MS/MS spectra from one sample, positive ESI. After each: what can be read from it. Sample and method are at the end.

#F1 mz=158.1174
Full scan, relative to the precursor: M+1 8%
56.0493 18 C3H6N+
70.0647 22 C4H8N+ (loss of C4H8O2)
112.1120 100 C7H14N+ (loss of CH2O2)
158.1176 36 C8H16NO2+ precursor
Annotation: The ion is C8H16NO2+. Class: Carboxylic acids and derivatives. Confidence 0.99. Elutes at 729 s. Collision energy 50.

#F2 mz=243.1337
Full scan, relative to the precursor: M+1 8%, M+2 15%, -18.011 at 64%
70.0652 21 C4H8N+
77.9884 13
84.0442 17 C4H6NO+
84.0807 51 C5H10N+
86.0966 19 C5H12N+
98.0603 27 C5H8NO+
98.0964 100 C6H12N+
205.7599 14
Annotation: The ion is C11H19N2O4+. Confidence 0.99. Elutes at 729 s. Collision energy 50.

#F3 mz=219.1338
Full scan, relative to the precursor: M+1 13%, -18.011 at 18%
59.0493 29 C3H7O+
60.0444 49 C2H6NO+
74.0599 100 C3H8NO+
79.8758 32
86.0964 64 C5H12N+
170.9188 31
Annotation: C9H19N2O4+; most likely C9H18N2O4 as [M+H]+. No structure assigned. Class: Carboxylic acids and derivatives. Confidence 0.96. Elutes at 729 s. Collision energy 50.

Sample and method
Organism or sample type: Escherichia coli
Instrument: Thermo Orbitrap Exploris 240
This injection: strain: clinical isolate; time: 4 h; material: culture supernatant; dose: 4x MIC
Project: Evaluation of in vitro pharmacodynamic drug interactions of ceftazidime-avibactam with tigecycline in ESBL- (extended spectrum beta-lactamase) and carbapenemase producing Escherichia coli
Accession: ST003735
